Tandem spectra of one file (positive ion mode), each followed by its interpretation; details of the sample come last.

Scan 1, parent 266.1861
mz 266.186 intensity 100 (C14H24N3O2+ (precursor))
mz 249.179 intensity 5
mz 248.176 intensity 53 (C14H22N3O+ (loss of H2O))
mz 221.184 intensity 2
mz 220.181 intensity 27 (C13H22N3+ (loss of CH2O2))
mz 206.165 intensity 2
Best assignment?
Ion C14H24N3O2+, likely [M+H]+ of C14H23N3O2; structure open. Confidence 0.87. RT = 3.6 min

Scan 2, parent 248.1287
mz 248.128 intensity 81 (C14H18NO3+ (precursor))
mz 233.101 intensity 20
mz 232.097 intensity 52 (C13H14NO3+ (loss of CH4))
mz 230.118 intensity 73 (C14H16NO2+ (loss of H2O))
mz 213.092 intensity 11 (C14H13O2+ (loss of H2O + NH3))
mz 202.123 intensity 100 (C13H16NO+ (loss of CH2O2))
mz 202.086 intensity 9 (C12H12NO2+ (loss of C2H6O))
mz 174.091 intensity 27 (C11H12NO+ (loss of C3H6O2))
mz 173.084 intensity 10 (C11H11NO+•)
mz 159.080 intensity 19 (C11H11O+ (loss of C3H7NO2))
Best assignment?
Composition C14H18NO3+; not identified further. Confidence 1.00. RT = 3.6 min

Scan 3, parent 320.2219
mz 320.222 intensity 100 (C19H30NO3+ (precursor))
mz 221.137 intensity 3
mz 220.133 intensity 57 (C13H18NO2+ (loss of C6H12O))
mz 184.169 intensity 4 (C11H22NO+ (loss of C8H8O2))
mz 180.102 intensity 17 (C10H14NO2+ (loss of C9H16O))
mz 163.075 intensity 65 (C10H11O2+ (loss of C9H19NO))
mz 123.117 intensity 3 (C9H15+ (loss of C10H15NO3))
mz 119.049 intensity 18 (C8H7O+)
mz 85.065 intensity 5 (C5H9O+)
mz 84.081 intensity 3 (C5H10N+)
What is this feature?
Ion C19H30NO3+, likely [M+H]+ of C19H29NO3; structure open. Likely class: Benzene and substituted derivatives. Confidence 0.99. RT = 3.4 min.
Candidates for C19H29NO3 [M+H]+, with the chance of each: 0.15 Cc1ccc(C(=O)OCCN2C(C)(C)CC(O)CC2(C)C)cc1 (in silico); 0.85 not listed

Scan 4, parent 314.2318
mz 314.233 intensity 43 (C17H32NO4+ (precursor))
mz 296.126 intensity 14
mz 268.096 intensity 5
mz 255.160 intensity 13 (C14H23O4+ (loss of C3H9N))
mz 153.128 intensity 14 (C10H17O+ (loss of C7H15NO3))
mz 149.060 intensity 100 (C9H9O2+ (loss of C8H23NO2))
mz 105.034 intensity 11 (C7H5O+)
mz 85.029 intensity 80 (C4H5O2+)
mz 84.960 intensity 4
mz 69.070 intensity 4 (C5H9+)
Which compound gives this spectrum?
Lipid: CAR 10:1 (C17H31NO4, [M+H]+). The chain is known only by its carbons and double bonds. RT = 4.2 min

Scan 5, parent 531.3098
mz 496.273 intensity 75 (C26H42NO6S+ (loss of H2O + NH3))
mz 478.262 intensity 56 (C26H40NO5S+ (loss of 2 H2O + NH3))
mz 460.251 intensity 35 (C26H38NO4S+ (loss of H9NO3))
mz 353.248 intensity 37
mz 335.237 intensity 66
mz 317.226 intensity 34
mz 253.159 intensity 12
mz 235.149 intensity 13 (C18H19+)
mz 227.143 intensity 15 (C16H19O+)
mz 126.022 intensity 100 (C2H8NO3S+)
Identity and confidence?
Ion formula probably C26H47N2O7S+. Likely class: Steroids and steroid derivatives. Confidence 0.67. RT = 3.8 min.
Candidates for C26H43NO7S [M+NH4]+, with the chance of each: 0.14 CC(CCC(=O)NCCS(=O)(=O)O)C1CCC2C3C(=O)C(O)C4CC(O)CCC4(C)C3CCC12C (in silico); 0.86 not listed

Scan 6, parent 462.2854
mz 462.285 intensity 43 (C26H40NO6+ (precursor))
mz 387.253 intensity 17 (C24H35O4+ (loss of C2H5NO2))
mz 369.242 intensity 69 (C24H33O3+ (loss of C2H7NO3))
mz 351.232 intensity 100 (C24H31O2+ (loss of C2H9NO4))
mz 333.221 intensity 22 (C24H29O+ (loss of C2H11NO5))
mz 323.238 intensity 60 (C23H31O+ (loss of C3H9NO5))
mz 305.225 intensity 48
mz 287.091 intensity 67
mz 179.034 intensity 16 (C9H7O4+)
mz 159.117 intensity 17 (C12H15+)
What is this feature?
Ion C26H40NO6+, likely [M+H]+ of C26H39NO6; structure open. Confidence 0.92. RT = 3.9 min.
Candidates for C26H39NO6 [M+H]+, with the chance of each: 0.19 CC(CCC(=O)NCC(=O)O)C1CCC2C3C(=O)CC4CC(O)CCC4(C)C3CC(=O)C12C (in silico); 0.81 not listed

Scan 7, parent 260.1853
mz 260.186 intensity 9 (C13H26NO4+ (precursor))
mz 237.908 intensity 7
mz 148.060 intensity 85 (C5H10NO4+ (loss of C8H16))
mz 130.050 intensity 19 (C5H8NO3+ (loss of C8H18O))
mz 102.055 intensity 21 (C4H8NO2+ (loss of C9H18O2))
mz 88.039 intensity 100 (C3H6NO2+ (loss of C10H20O2))
mz 71.086 intensity 13 (C5H11+ (loss of C8H15NO4))
mz 62.982 intensity 3
mz 60.045 intensity 7 (C2H6NO+)
mz 57.070 intensity 8 (C4H9+)
Which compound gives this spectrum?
Composition C13H26NO4+; not identified further. Confidence 1.00. RT = 4.1 min

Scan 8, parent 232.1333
mz 140.079 intensity 4
mz 139.075 intensity 100 (C8H11O2+ (loss of C6H7N))
mz 111.080 intensity 14 (C7H11O+ (loss of C7H7NO))
mz 95.086 intensity 15 (C7H11+ (loss of C7H7NO2))
mz 94.065 intensity 19 (C6H8N+ (loss of C8H10O2))
mz 93.070 intensity 6 (C7H9+ (loss of C7H9NO2))
mz 67.055 intensity 15 (C5H7+ (loss of C9H11NO2))
mz 57.034 intensity 3 (C3H5O+ (loss of C11H13NO))
Annotation?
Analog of Methfuroxam (Cc1oc(C)c(C(=O)Nc2ccccc2)c1C); mass difference +2.0157, +H2. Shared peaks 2, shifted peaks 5. Formula C14H17NO2, [M+H]+. Likely change: two more hydrogens (a reduced form). The formula is firmer than the structure. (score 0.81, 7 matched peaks). RT = 4.2 min

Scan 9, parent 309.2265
mz 177.091 intensity 8
mz 175.132 intensity 2
mz 174.149 intensity 8
mz 119.049 intensity 2
mz 117.091 intensity 21 (C6H13O2+ (loss of C9H20O4))
mz 59.050 intensity 100 (C3H7O+)
mz 57.034 intensity 6 (C3H5O+)
What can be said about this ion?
Ion C15H33O6+, likely [M+H]+ of C15H32O6; structure open. Likely class: Organooxygen compounds. Confidence 0.98. RT = 3.4 min.
Candidates for C15H32O6 [M+H]+, with the chance of each: 0.28 PPG (5), CC(O)COC(C)COC(C)COC(C)COC(C)CO; 0.08 CC(O)COCC(C)OC(C)COCC(C)OC(C)CO; 0.04 CC(O)COC(C)COCC(C)OCC(C)OCC(C)O; 0.03 OCCCOCCCOCCCOCCCOCCCO; 0.57 not listed

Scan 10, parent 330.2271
mz 330.228 intensity 83 (C17H32NO5+ (precursor))
mz 127.111 intensity 46 (C8H15O+)
mz 109.101 intensity 100 (C8H13+)
mz 91.058 intensity 6
mz 90.977 intensity 35
mz 85.028 intensity 9 (C4H5O2+)
mz 73.082 intensity 5
mz 69.910 intensity 7
mz 67.055 intensity 10 (C5H7+)
mz 60.081 intensity 9 (C3H10N+)
Best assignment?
Composition C17H32NO5+; not identified further. Confidence 1.00. RT = 3.5 min

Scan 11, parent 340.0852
mz 323.059 intensity 19 (C15H15O6S+ (loss of NH3))
mz 244.105 intensity 10
mz 243.102 intensity 100 (C15H15O3+ (loss of H3NO3S))
mz 149.060 intensity 5 (C9H9O2+ (loss of C6H9NO4S))
mz 133.065 intensity 44 (C9H9O+)
mz 131.049 intensity 4
mz 124.047 intensity 6
mz 123.044 intensity 93 (C7H7O2+)
mz 107.049 intensity 45 (C7H7O+)
mz 80.948 intensity 6
Identity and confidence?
Ion C15H18NO6S+, likely [M+NH4]+ of C15H14O6S; structure open. Confidence 0.98. RT = 3.4 min.
Candidates for C15H14O6S [M+NH4]+, with the chance of each: 0.24 O=S(=O)(O)Oc1ccc(C2COc3cc(O)ccc3C2)cc1; 0.03 O=S(=O)(O)Oc1cccc(C2COc3cc(O)ccc3C2)c1 (in silico); 0.03 O=S(=O)(O)Oc1ccc2c(c1)OCC(c1ccc(O)cc1)C2 (in silico); 0.70 not listed

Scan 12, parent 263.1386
mz 246.111 intensity 2
mz 136.076 intensity 21 (C8H10NO+ (loss of C6H9NO2))
mz 127.086 intensity 6 (C6H11N2O+ (loss of C8H8O2))
mz 119.049 intensity 100 (C8H7O+ (loss of C6H12N2O2))
mz 85.065 intensity 9 (C5H9O+ (loss of C9H10N2O2))
mz 84.081 intensity 51 (C5H10N+ (loss of C9H9NO3))
Best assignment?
Precursor ion composition C14H19N2O3+; no structure assigned. RT = 4.0 min

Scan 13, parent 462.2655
mz 462.268 intensity 67 (C26H40NO4S+ (precursor))
mz 337.252 intensity 50 (C24H33O+ (loss of C2H7NO3S))
mz 319.242 intensity 27 (C24H31+ (loss of C2H9NO4S))
mz 213.165 intensity 13 (C16H21+)
mz 208.064 intensity 23 (C7H14NO4S+)
mz 199.148 intensity 21 (C15H19+)
mz 161.133 intensity 46 (C12H17+)
mz 159.117 intensity 29 (C12H15+)
mz 147.117 intensity 20 (C11H15+)
mz 126.022 intensity 100 (C2H8NO3S+)
Which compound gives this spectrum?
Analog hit: taurohyocholic acid | CC(CCC(=O)NCCS(=O)(=O)O)C1CCC2C3C(O)C(O)C4CC(O)CCC4(C)C3CCC12C | [M+H-2H2O]+ | delta -18.0106 | -H2O. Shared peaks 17, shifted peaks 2. Ion formula C26H40NO4S+. The formula is firmer than the structure. RT = 3.8 min

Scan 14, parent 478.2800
mz 442.257 intensity 46
mz 424.249 intensity 28 (C26H34NO4+ (loss of 3 H2O))
mz 367.227 intensity 67 (C24H31O3+ (loss of C2H9NO4))
mz 349.217 intensity 100 (C24H29O2+ (loss of C2H11NO5))
mz 331.206 intensity 60 (C24H27O+ (loss of C2H13NO6))
mz 321.221 intensity 26 (C23H29O+ (loss of C3H11NO6))
mz 303.211 intensity 19 (C23H27+ (loss of C3H13NO7))
mz 158.081 intensity 16 (C7H12NO3+)
mz 120.081 intensity 15 (C8H10N+)
mz 76.040 intensity 25 (C2H6NO2+)
Which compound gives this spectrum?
Ion C26H40NO7+, likely [M+H]+ of C26H39NO7; structure open. Confidence 0.91. RT = 3.9 min

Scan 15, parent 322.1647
mz 322.167 intensity 29 (C17H24NO5+ (precursor))
mz 186.112 intensity 100 (C9H16NO3+ (loss of C8H8O2))
mz 142.086 intensity 92 (C7H12NO2+ (loss of C10H12O3))
mz 140.107 intensity 10 (C8H14NO+ (loss of C9H10O4))
mz 124.076 intensity 5 (C7H10NO+ (loss of C10H14O4))
mz 119.049 intensity 57 (C8H7O+)
mz 102.055 intensity 30 (C4H8NO2+)
mz 96.081 intensity 5 (C6H10N+)
mz 85.065 intensity 16 (C5H9O+)
mz 56.050 intensity 11 (C3H6N+)
Identity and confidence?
Composition C17H24NO5+; not identified further. Confidence 0.98. RT = 3.9 min

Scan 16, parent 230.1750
mz 212.164 intensity 100 (C12H22NO2+ (loss of H2O))
mz 195.138 intensity 56 (C12H19O2+ (loss of H2O + NH3))
mz 177.127 intensity 23 (C12H17O+ (loss of 2 H2O + NH3))
mz 166.159 intensity 27 (C11H20N+ (loss of CH2O2 + H2O))
mz 149.133 intensity 43 (C11H17+ (loss of CH7NO3))
mz 137.096 intensity 17 (C9H13O+ (loss of C3H11NO2))
mz 121.101 intensity 18 (C9H13+ (loss of C3H11NO3))
mz 111.080 intensity 12 (C7H11O+ (loss of C5H13NO2))
mz 83.086 intensity 10 (C6H11+ (loss of C6H13NO3))
mz 81.070 intensity 11 (C6H9+ (loss of C6H15NO3))
Best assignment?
Ion C12H24NO3+, likely [M+H]+ of C12H23NO3; structure open. Confidence 0.95. RT = 3.9 min.
Candidates for C12H23NO3 [M+H]+, with the chance of each: 0.21 12-amino-12-oxododecanoic acid, NC(=O)CCCCCCCCCCC(=O)O (in silico); 0.79 not listed

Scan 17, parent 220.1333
mz 220.133 intensity 16 (C13H18NO2+ (precursor))
mz 203.126 intensity 4
mz 202.123 intensity 68 (C13H16NO+ (loss of H2O))
mz 174.128 intensity 2
mz 132.081 intensity 5 (C9H10N+ (loss of C4H8O2))
mz 90.977 intensity 35
mz 69.070 intensity 100 (C5H9+ (loss of C8H9NO2))
mz 69.034 intensity 18 (C4H5O+ (loss of C9H13NO))
Best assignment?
Ion C13H18NO2+, likely [M+H]+ of C13H17NO2; structure open. Confidence 0.90. RT = 3.8 min

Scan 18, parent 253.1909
mz 253.192 intensity 68 (C14H25N2O2+ (precursor))
mz 218.153 intensity 7 (C14H20NO+ (loss of H2O + NH3))
mz 190.159 intensity 27 (C13H20N+ (loss of CH5NO2))
mz 181.027 intensity 4
mz 138.128 intensity 95 (C9H16N+ (loss of C5H9NO2))
mz 116.071 intensity 72 (C5H10NO2+ (loss of C9H15N))
mz 87.044 intensity 13 (C4H7O2+ (loss of C10H18N2))
mz 82.945 intensity 6
mz 70.065 intensity 100 (C4H8N+ (loss of C10H17NO2))
mz 68.050 intensity 12 (C4H6N+ (loss of C10H19NO2))
Identity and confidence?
Ion formula probably C14H25N2O2+. Likely class: Carboxylic acids and derivatives. Confidence 0.74. RT = 3.9 min

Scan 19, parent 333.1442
mz 333.145 intensity 47 (C17H21N2O5+ (precursor))
mz 315.133 intensity 28 (C17H19N2O4+ (loss of H2O))
mz 301.119 intensity 32 (C16H17N2O4+ (loss of CH4O))
mz 255.113 intensity 91 (C15H15N2O2+ (loss of C2H6O3))
mz 216.102 intensity 42 (C13H14NO2+ (loss of C4H7NO3))
mz 215.118 intensity 31 (C13H15N2O+ (loss of C4H6O4))
mz 191.081 intensity 93 (C10H11N2O2+ (loss of C7H10O3))
mz 174.092 intensity 35 (C11H12NO+ (loss of C6H9NO4))
mz 149.060 intensity 100 (C9H9O2+ (loss of C8H12N2O3))
mz 135.003 intensity 49 (C2H3N2O5+ (loss of C15H18))
What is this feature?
Ion formula probably C17H21N2O5+. Confidence 0.69. RT = 3.5 min

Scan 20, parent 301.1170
mz 301.118 intensity 13 (C16H17N2O4+ (precursor))
mz 284.112 intensity 8
mz 283.107 intensity 100 (C16H15N2O3+ (loss of H2O))
mz 256.117 intensity 7
mz 255.113 intensity 87 (C15H15N2O2+ (loss of CH2O2))
mz 241.097 intensity 88 (C14H13N2O2+ (loss of C2H4O2))
mz 240.089 intensity 10 (C14H12N2O2+•)
mz 227.117 intensity 13 (C14H15N2O+ (loss of C2H2O3))
mz 226.074 intensity 10
mz 213.102 intensity 9 (C13H13N2O+ (loss of C3H4O3))
What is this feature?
Ion C16H17N2O4+, likely [M+H]+ of C16H16N2O4; structure open. Confidence 0.90. RT = 3.6 min.
Candidates for C16H16N2O4 [M+H]+, with the chance of each: 0.16 C=CC1=C(C)C(=CC2=NC(=O)C(CCC(=O)O)=C2C)NC1=O; 0.84 not listed

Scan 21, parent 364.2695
mz 311.222 intensity 20 (C18H31O4+ (loss of 2 H2O + NH3))
mz 294.213 intensity 8
mz 293.211 intensity 100 (C18H29O3+ (loss of H9NO3))
mz 275.200 intensity 70
mz 247.205 intensity 8 (C17H27O+ (loss of CH11NO5))
mz 224.940 intensity 19
mz 206.929 intensity 9
mz 118.086 intensity 7
mz 90.976 intensity 20
mz 80.948 intensity 7
Best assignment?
Ion C18H38NO6+, likely [M+NH4]+ of C18H34O6; structure open. Likely class: Fatty Acyls. Confidence 0.96. RT = 4.3 min.
Candidates for C18H34O6 [M+NH4]+, with the chance of each: 0.24 Phloionic acid, O=C(O)CCCCCCCC(O)C(O)CCCCCCCC(=O)O; 0.05 CCCCCC(O)C(O)C1OC1C(O)CCCCCCCC(=O)O; 0.71 not listed

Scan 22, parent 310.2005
mz 310.201 intensity 35 (C17H28NO4+ (precursor))
mz 251.128 intensity 6 (C14H19O4+ (loss of C3H9N))
mz 156.077 intensity 12
mz 156.011 intensity 9
mz 149.097 intensity 5 (C10H13O+ (loss of C7H15NO3))
mz 123.042 intensity 6
mz 121.101 intensity 15 (C9H13+ (loss of C8H15NO4))
mz 108.044 intensity 6 (C6H6NO+)
mz 85.029 intensity 100 (C4H5O2+)
mz 60.081 intensity 6 (C3H10N+)
What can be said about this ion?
Fragments are those of a acylcarnitine. Mass fits CAR 10:3, C17H27NO4, as [M+H]+. RT = 3.9 min

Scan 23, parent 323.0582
mz 323.060 intensity 5 (C15H15O6S+ (precursor))
mz 250.940 intensity 5
mz 243.101 intensity 6 (C15H15O3+ (loss of SO3))
mz 232.929 intensity 4
mz 187.006 intensity 7 (C7H7O4S+ (loss of C8H8O2))
mz 133.065 intensity 62 (C9H9O+ (loss of C6H6O5S))
mz 131.049 intensity 14 (C9H7O+ (loss of C6H8O5S))
mz 123.044 intensity 100 (C7H7O2+)
mz 113.060 intensity 7 (C6H9O2+)
mz 107.049 intensity 29 (C7H7O+)
Which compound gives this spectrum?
Ion C15H15O6S+, likely [M+H]+ of C15H14O6S; structure open. Confidence 0.98. RT = 3.4 min.
Candidates for C15H14O6S [M+H]+, with the chance of each: 0.31 O=S(=O)(O)Oc1ccc(C2COc3cc(O)ccc3C2)cc1; 0.69 not listed

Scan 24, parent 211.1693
mz 193.159 intensity 32 (C13H21O+ (loss of H2O))
mz 175.148 intensity 42 (C13H19+ (loss of 2 H2O))
mz 149.060 intensity 36
mz 135.117 intensity 33 (C10H15+ (loss of C3H8O2))
mz 133.101 intensity 18 (C10H13+ (loss of C3H10O2))
mz 107.086 intensity 100 (C8H11+ (loss of C5H12O2))
mz 105.070 intensity 46 (C8H9+ (loss of C5H14O2))
mz 88.953 intensity 25
mz 80.948 intensity 35
mz 71.049 intensity 51 (C4H7O+ (loss of C9H16O))
What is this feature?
Composition C13H23O2+; not identified further. Confidence 0.98. RT = 3.5 min

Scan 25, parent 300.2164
mz 300.216 intensity 42 (C16H30NO4+ (precursor))
mz 254.211 intensity 12 (C15H28NO2+ (loss of CH2O2))
mz 188.092 intensity 46 (C8H14NO4+ (loss of C8H16))
mz 142.086 intensity 26 (C7H12NO2+ (loss of C9H18O2))
mz 129.074 intensity 3
mz 128.071 intensity 100 (C6H10NO2+ (loss of C10H20O2))
mz 100.076 intensity 9 (C5H10NO+)
mz 71.086 intensity 4 (C5H11+)
mz 57.070 intensity 3
What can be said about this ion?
Ion C16H30NO4+, likely [M+H]+ of C16H29NO4; structure open. Likely class: Carboxylic acids and derivatives. Confidence 0.99. RT = 4.2 min.
Candidates for C16H29NO4 [M+H]+, with the chance of each: 0.22 4-(2-ethylhexoxy)-4-oxo-2-pyrrolidin-1-ylbutanoic acid, CCCCC(CC)COC(=O)CC(C(=O)O)N1CCCC1; 0.08 CCCCC(CC)COC(=O)CCN1CCCC1C(=O)O (in silico); 0.70 not listed

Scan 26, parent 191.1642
mz 168.025 intensity 3
mz 167.977 intensity 16
mz 146.030 intensity 3
mz 140.030 intensity 6
mz 139.982 intensity 12
mz 128.019 intensity 26
mz 116.966 intensity 8
mz 105.963 intensity 10
mz 59.050 intensity 100 (C3H7O+ (loss of C7H16O2))
mz 57.070 intensity 18 (C4H9+ (loss of C6H14O3))
What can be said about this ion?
Ion C10H23O3+, likely [M+H]+ of C10H22O3; structure open. Confidence 0.99. RT = 4.1 min.
Candidates for C10H22O3 [M+H]+, with the chance of each: 0.21 1-(1-butoxypropan-2-yloxy)propan-2-ol, CCCCOCC(C)OCC(C)O; 0.05 3-(3-butoxypropoxy)propan-1-ol, CCCCOCCCOCCCO (in silico); 0.04 2-(2-butoxypropoxy)propan-1-ol, CCCCOC(C)COC(C)CO; 0.70 not listed

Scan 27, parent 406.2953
mz 388.286 intensity 23 (C24H38NO3+ (loss of H2O))
mz 370.274 intensity 32 (C24H36NO2+ (loss of 2 H2O))
mz 353.247 intensity 35 (C24H33O2+ (loss of 2 H2O + NH3))
mz 352.264 intensity 25 (C24H34NO+ (loss of 3 H2O))
mz 335.237 intensity 100 (C24H31O+ (loss of H9NO3))
mz 317.226 intensity 34 (C24H29+ (loss of H11NO4))
mz 253.158 intensity 19
mz 235.149 intensity 16
mz 227.143 intensity 28
mz 209.133 intensity 16 (C16H17+ (loss of C8H23NO4))
Annotation?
Composition C24H40NO4+; not identified further. Confidence 0.99. RT = 4.2 min

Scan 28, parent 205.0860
mz 164.107 intensity 3
mz 159.081 intensity 38 (C11H11O+ (loss of CH2O2))
mz 144.057 intensity 6
mz 144.045 intensity 5
mz 131.086 intensity 71 (C10H11+ (loss of C2H2O3))
mz 120.053 intensity 3
mz 119.049 intensity 100 (C8H7O+ (loss of C4H6O2))
mz 113.023 intensity 9 (C5H5O3+ (loss of C7H8))
mz 85.028 intensity 34 (C4H5O2+ (loss of C8H8O))
mz 60.045 intensity 6
What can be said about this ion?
Composition C12H13O3+; not identified further. Confidence 1.00. RT = 3.7 min

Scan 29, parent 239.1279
mz 234.961 intensity 3
mz 192.150 intensity 11
mz 164.079 intensity 3
mz 163.075 intensity 70 (C10H11O2+ (loss of C3H8O2))
mz 133.086 intensity 9 (C6H13O3+ (loss of C7H6O))
mz 123.080 intensity 3
mz 105.034 intensity 100 (C7H5O+ (loss of C6H14O3))
mz 90.977 intensity 7
mz 89.060 intensity 25 (C4H9O2+ (loss of C9H10O2))
mz 59.050 intensity 7 (C3H7O+ (loss of C10H12O3))
What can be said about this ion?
Ion C13H19O4+, likely [M+H]+ of C13H18O4; structure open. Confidence 0.96. RT = 4.2 min.
Candidates for C13H18O4 [M+H]+, with the chance of each: 0.14 2-[2-(2-methoxyethoxy)ethoxy]-1-phenylethanone, COCCOCCOCC(=O)c1ccccc1; 0.09 1-(2-hydroxypropoxy)propan-2-yl benzoate, CC(O)COCC(C)OC(=O)c1ccccc1; 0.77 not listed

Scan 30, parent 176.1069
mz 176.107 intensity 51 (C11H14NO+ (precursor))
mz 159.100 intensity 5
mz 158.097 intensity 100 (C11H12N+ (loss of H2O))
mz 146.961 intensity 7
mz 143.073 intensity 3
mz 134.060 intensity 3
mz 131.086 intensity 5 (C10H11+ (loss of CH3NO))
mz 128.951 intensity 6
mz 125.003 intensity 6
mz 118.065 intensity 11 (C8H8N+ (loss of C3H6O))
Identity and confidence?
Composition C11H14NO+; not identified further. Confidence 0.98. RT = 4.0 min

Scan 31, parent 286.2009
mz 286.201 intensity 40 (C15H28NO4+ (precursor))
mz 263.080 intensity 9
mz 240.910 intensity 19
mz 227.128 intensity 13 (C12H19O4+ (loss of C3H9N))
mz 222.900 intensity 5
mz 217.075 intensity 23
mz 199.065 intensity 5
mz 85.029 intensity 100 (C4H5O2+)
mz 84.960 intensity 16
mz 60.081 intensity 5 (C3H10N+)
What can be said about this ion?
Fragments are those of a acylcarnitine. Mass fits CAR 8:1, C15H27NO4, as [M+H]+. RT = 3.5 min

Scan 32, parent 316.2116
mz 316.212 intensity 41 (C16H30NO5+ (precursor))
mz 270.206 intensity 6 (C15H28NO3+ (loss of CH2O2))
mz 204.087 intensity 35 (C8H14NO5+ (loss of C8H16))
mz 158.081 intensity 14 (C7H12NO3+ (loss of C9H18O2))
mz 149.060 intensity 2
mz 145.069 intensity 3
mz 144.066 intensity 100 (C6H10NO3+ (loss of C10H20O2))
mz 116.071 intensity 5 (C5H10NO2+)
mz 71.086 intensity 4
mz 57.070 intensity 4
What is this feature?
Ion C16H30NO5+, likely [M+H]+ of C16H29NO5; structure open. Likely class: Carboxylic acids and derivatives. Confidence 0.99. RT = 4.1 min

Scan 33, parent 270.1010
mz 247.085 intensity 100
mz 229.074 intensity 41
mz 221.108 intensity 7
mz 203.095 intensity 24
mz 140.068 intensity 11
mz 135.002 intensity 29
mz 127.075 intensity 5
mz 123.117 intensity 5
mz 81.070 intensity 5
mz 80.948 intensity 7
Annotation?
Not annotated. RT = 4.0 min

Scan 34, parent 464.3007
mz 446.290 intensity 25 (C26H40NO5+ (loss of H2O))
mz 428.280 intensity 33 (C26H38NO4+ (loss of 2 H2O))
mz 410.269 intensity 26 (C26H36NO3+ (loss of 3 H2O))
mz 353.248 intensity 34 (C24H33O2+ (loss of C2H9NO4))
mz 335.237 intensity 100 (C24H31O+ (loss of C2H11NO5))
mz 317.226 intensity 40 (C24H29+ (loss of C2H13NO6))
mz 253.158 intensity 16 (C18H21O+)
mz 235.148 intensity 20 (C18H19+)
mz 227.143 intensity 29 (C16H19O+)
mz 209.133 intensity 21 (C16H17+)
Best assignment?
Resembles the [M+H]+ spectrum of glycocholic acid (CC(CCC(=O)NCC(=O)O)C1CCC2C3C(O)CC4CC(O)CCC4(C)C3CC(O)C12C, m/z 466.3163); the precursor differs by -H2. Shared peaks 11, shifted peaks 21. Likely C26H41NO6, observed as [M+H]+. The formula is firmer than the structure. RT = 4.2 min

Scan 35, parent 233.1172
mz 228.961 intensity 12
mz 216.110 intensity 4
mz 215.107 intensity 100 (C14H15O2+ (loss of H2O))
mz 210.951 intensity 18
mz 187.112 intensity 8 (C13H15O+ (loss of CH2O2))
mz 176.939 intensity 5
mz 174.092 intensity 12
mz 159.116 intensity 14 (C12H15+ (loss of C2H2O3))
mz 139.076 intensity 4
mz 84.960 intensity 16
What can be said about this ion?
Ion C14H17O3+, likely [M+H]+ of C14H16O3; structure open. Confidence 0.93. RT = 4.3 min

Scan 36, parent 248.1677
mz 231.141 intensity 100 (C12H23O2S+ (loss of NH3))
mz 171.138 intensity 24 (C10H19O2+ (loss of C2H7NS))
mz 153.127 intensity 85 (C10H17O+ (loss of C2H9NOS))
mz 135.117 intensity 61 (C10H15+ (loss of C2H11NO2S))
mz 107.086 intensity 12 (C8H11+ (loss of C4H15NO2S))
mz 97.065 intensity 13 (C6H9O+ (loss of C6H17NOS))
mz 95.086 intensity 13 (C7H11+ (loss of C5H15NO2S))
mz 81.070 intensity 10 (C6H9+ (loss of C6H17NO2S))
mz 69.070 intensity 25 (C5H9+ (loss of C7H17NO2S))
mz 61.011 intensity 22 (C2H5S+ (loss of C10H21NO2))
Which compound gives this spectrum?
Composition C12H26NO2S+; not identified further. Confidence 0.98. RT = 4.1 min

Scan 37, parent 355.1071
mz 323.081 intensity 9 (C13H15N4O4S+ (loss of CH4O))
mz 306.073 intensity 9
mz 305.070 intensity 100 (C13H13N4O3S+ (loss of CH6O2))
mz 260.120 intensity 6
mz 259.119 intensity 85 (C13H15N4O2+ (loss of CH4O3S))
mz 257.103 intensity 18 (C13H13N4O2+ (loss of CH6O3S))
mz 244.095 intensity 22 (C12H12N4O2+•)
mz 243.087 intensity 20 (C12H11N4O2+ (loss of C2H8O3S))
mz 229.072 intensity 6 (C11H9N4O2+ (loss of C3H10O3S))
mz 200.082 intensity 8 (C11H10N3O+ (loss of C3H9NO4S))
What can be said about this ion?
Ion C14H19N4O5S+, likely [M+H]+ of C14H18N4O5S; structure open. Confidence 0.97. RT = 4.1 min

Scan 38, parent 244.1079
mz 244.108 intensity 23 (C13H14N3O2+ (precursor))
mz 223.771 intensity 4
mz 198.103 intensity 100 (C12H12N3+ (loss of CH2O2))
mz 121.101 intensity 3
mz 107.967 intensity 6
mz 102.055 intensity 3
mz 67.934 intensity 3
Which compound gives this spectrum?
Ion C13H14N3O2+, likely [M+H]+ of C13H13N3O2; structure open. Confidence 0.89. RT = 4.2 min
